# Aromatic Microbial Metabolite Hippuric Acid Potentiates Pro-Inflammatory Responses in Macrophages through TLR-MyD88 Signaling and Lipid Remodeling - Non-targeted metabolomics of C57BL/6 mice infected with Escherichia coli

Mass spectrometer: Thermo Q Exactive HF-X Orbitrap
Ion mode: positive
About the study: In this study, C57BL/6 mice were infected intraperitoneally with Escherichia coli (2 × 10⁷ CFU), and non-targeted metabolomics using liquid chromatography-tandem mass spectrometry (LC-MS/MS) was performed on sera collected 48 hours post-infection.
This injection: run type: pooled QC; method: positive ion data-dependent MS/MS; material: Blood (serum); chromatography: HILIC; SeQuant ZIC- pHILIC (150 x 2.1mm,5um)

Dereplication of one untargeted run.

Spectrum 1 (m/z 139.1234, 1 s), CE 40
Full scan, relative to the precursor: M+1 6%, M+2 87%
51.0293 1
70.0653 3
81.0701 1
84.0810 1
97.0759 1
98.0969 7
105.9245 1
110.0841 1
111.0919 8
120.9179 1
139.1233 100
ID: Ion formula C8H15N2+; adduct and structure open. Estimated probability 1.00.
Peak assignments: m/z 70.0653 C4H8N+ | m/z 81.0701 C6H9+ | m/z 84.0810 C5H10N+ | m/z 97.0759 C5H9N2+ | m/z 98.0969 C6H12N+ | m/z 111.0919 C6H11N2+ | m/z 139.1233 C8H15N2+ (precursor)

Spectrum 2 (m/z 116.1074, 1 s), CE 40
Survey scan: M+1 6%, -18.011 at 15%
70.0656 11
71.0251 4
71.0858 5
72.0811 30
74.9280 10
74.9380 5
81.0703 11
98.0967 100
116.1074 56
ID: Ion formula C6H14NO+; adduct and structure open. Estimated probability 1.00.
Peak assignments: m/z 70.0656 C4H8N+ | m/z 71.0858 C5H11+ | m/z 72.0811 C4H10N+ | m/z 81.0703 C6H9+ | m/z 98.0967 C6H12N+ | m/z 116.1074 C6H14NO+ (precursor)

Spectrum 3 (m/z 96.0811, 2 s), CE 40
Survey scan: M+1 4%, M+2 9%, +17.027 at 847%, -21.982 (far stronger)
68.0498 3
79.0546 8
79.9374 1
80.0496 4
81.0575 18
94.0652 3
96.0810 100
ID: Ion C6H10N+, likely [M+H]+ of C6H9N; structure open. Estimated probability 0.94.
Structure candidates for C6H9N [M+H]+, most likely first: 2,5-Dimethyl-1H-pyrrole, Cc1ccc(C)[nH]1 (0.15) | 2,4-dimethyl-1H-pyrrole, Cc1c[nH]c(C)c1 (0.06) | 2,3-dimethyl-1H-pyrrole, Cc1cc[nH]c1C (0.05) | 3,4-dimethyl-1H-pyrrole, Cc1c[nH]cc1C (0.03) | none of these (0.71)
Peak assignments: m/z 68.0498 C4H6N+ | m/z 79.0546 C6H7+ | m/z 80.0496 C5H6N+ | m/z 96.0810 C6H10N+ (precursor)

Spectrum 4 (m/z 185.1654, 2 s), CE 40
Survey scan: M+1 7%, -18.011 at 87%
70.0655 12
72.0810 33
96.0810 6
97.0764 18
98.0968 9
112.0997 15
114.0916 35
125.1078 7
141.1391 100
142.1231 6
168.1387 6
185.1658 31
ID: Ion formula C10H21N2O+; adduct and structure open. Estimated probability 0.95.
Peak assignments: m/z 70.0655 C4H8N+ | m/z 72.0810 C4H10N+ | m/z 96.0810 C6H10N+ | m/z 97.0764 C5H9N2+ | m/z 98.0968 C6H12N+ | m/z 114.0916 C6H12NO+ | m/z 125.1078 C7H13N2+ | m/z 141.1391 C8H17N2+ | m/z 142.1231 C8H16NO+ | m/z 168.1387 C10H18NO+ | m/z 185.1658 C10H21N2O+ (precursor)

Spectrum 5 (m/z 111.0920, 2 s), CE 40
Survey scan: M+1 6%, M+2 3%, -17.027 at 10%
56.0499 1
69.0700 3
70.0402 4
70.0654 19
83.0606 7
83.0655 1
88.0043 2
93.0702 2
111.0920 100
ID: Ion formula C6H11N2+; adduct and structure open. Estimated probability 0.99.
Peak assignments: m/z 56.0499 C3H6N+ | m/z 69.0700 C5H9+ | m/z 70.0654 C4H8N+ | m/z 83.0606 C4H7N2+ | m/z 111.0920 C6H11N2+ (precursor)

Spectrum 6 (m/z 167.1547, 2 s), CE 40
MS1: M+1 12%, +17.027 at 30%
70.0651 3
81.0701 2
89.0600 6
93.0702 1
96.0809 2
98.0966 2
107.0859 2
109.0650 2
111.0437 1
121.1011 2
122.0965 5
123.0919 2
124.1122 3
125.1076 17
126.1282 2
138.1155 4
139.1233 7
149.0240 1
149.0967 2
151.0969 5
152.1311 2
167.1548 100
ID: Ion formula C10H19N2+; adduct and structure open. Estimated probability 0.96.
Peak assignments: m/z 70.0651 C4H8N+ | m/z 81.0701 C6H9+ | m/z 93.0702 C7H9+ | m/z 96.0809 C6H10N+ | m/z 98.0966 C6H12N+ | m/z 107.0859 C8H11+ | m/z 121.1011 C9H13+ | m/z 122.0965 C8H12N+ | m/z 123.0919 C7H11N2+ | m/z 124.1122 C8H14N+ | m/z 125.1076 C7H13N2+ | m/z 126.1282 C8H16N+ | m/z 139.1233 C8H15N2+ | m/z 167.1548 C10H19N2+ (precursor)

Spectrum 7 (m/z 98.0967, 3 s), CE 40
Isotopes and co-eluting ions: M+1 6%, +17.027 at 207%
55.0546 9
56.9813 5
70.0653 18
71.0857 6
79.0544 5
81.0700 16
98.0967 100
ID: Ion formula C6H12N+; adduct and structure open. Estimated probability 0.99.
Peak assignments: m/z 55.0546 C4H7+ | m/z 70.0653 C4H8N+ | m/z 71.0857 C5H11+ | m/z 81.0700 C6H9+ | m/z 98.0967 C6H12N+ (precursor)

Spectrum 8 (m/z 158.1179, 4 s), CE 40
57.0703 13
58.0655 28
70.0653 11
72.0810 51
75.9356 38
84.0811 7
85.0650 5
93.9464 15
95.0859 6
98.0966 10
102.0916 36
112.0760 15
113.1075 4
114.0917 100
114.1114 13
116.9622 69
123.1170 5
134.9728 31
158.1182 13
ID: Ion formula C8H16NO2+; adduct and structure open. Estimated probability 0.98.
Peak assignments: m/z 57.0703 C4H9+ | m/z 58.0655 C3H8N+ | m/z 70.0653 C4H8N+ | m/z 72.0810 C4H10N+ | m/z 84.0811 C5H10N+ | m/z 85.0650 C5H9O+ | m/z 95.0859 C7H11+ | m/z 98.0966 C6H12N+ | m/z 102.0916 C5H12NO+ | m/z 112.0760 C6H10NO+ | m/z 114.0917 C6H12NO+ | m/z 158.1182 C8H16NO2+ (precursor)

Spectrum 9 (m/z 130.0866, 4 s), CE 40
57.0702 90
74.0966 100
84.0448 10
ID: Ion C6H12NO2+, likely [M+H]+ of C6H11NO2; structure open. Estimated probability 0.95.
Structure candidates for C6H11NO2 [M+H]+, most likely first: Pipecolic acid, O=C(O)C1CCCCN1 (0.38) | N-(2-methylpropyl)-2-oxoacetamide, CC(C)CNC(=O)C=O (0.04) | none of these (0.58)
Peak assignments: m/z 57.0702 C4H9+ | m/z 74.0966 C4H12N+ | m/z 84.0448 C4H6NO+

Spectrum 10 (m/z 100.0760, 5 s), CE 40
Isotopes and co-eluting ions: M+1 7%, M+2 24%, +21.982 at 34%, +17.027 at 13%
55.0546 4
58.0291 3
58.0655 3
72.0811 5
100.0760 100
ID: Ion formula C5H10NO+; adduct and structure open. Estimated probability 1.00.
Structure candidates for C5H9NO [M+H]+, most likely first: alpha-Valerolactam, CCCC1NC1=O (0.37) | 3-propan-2-ylaziridin-2-one, CC(C)C1NC1=O (0.16) | 1-Formylpyrrolidine, O=CN1CCCC1 (0.12) | none of these (0.35)
Peak assignments: m/z 55.0546 C4H7+ | m/z 58.0291 C2H4NO+ | m/z 58.0655 C3H8N+ | m/z 72.0811 C4H10N+ | m/z 100.0760 C5H10NO+ (precursor)

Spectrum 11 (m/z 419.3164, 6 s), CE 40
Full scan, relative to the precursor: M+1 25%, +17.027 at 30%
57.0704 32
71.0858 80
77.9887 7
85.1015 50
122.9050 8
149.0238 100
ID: Ion formula C26H43O4+; adduct and structure open. Estimated probability 1.00.
Peak assignments: m/z 57.0704 C4H9+ | m/z 71.0858 C5H11+ | m/z 85.1015 C6H13+ | m/z 149.0238 C8H5O3+

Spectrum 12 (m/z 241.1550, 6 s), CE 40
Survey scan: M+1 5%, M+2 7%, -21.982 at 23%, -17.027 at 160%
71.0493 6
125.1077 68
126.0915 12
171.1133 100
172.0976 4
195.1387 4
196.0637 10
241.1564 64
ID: Ion formula C12H21N2O3+; adduct and structure open. Estimated probability 0.91.
Peak assignments: m/z 71.0493 C4H7O+ | m/z 125.1077 C7H13N2+ | m/z 126.0915 C7H12NO+ | m/z 171.1133 C8H15N2O2+ | m/z 172.0976 C8H14NO3+ | m/z 241.1564 C12H21N2O3+ (precursor)
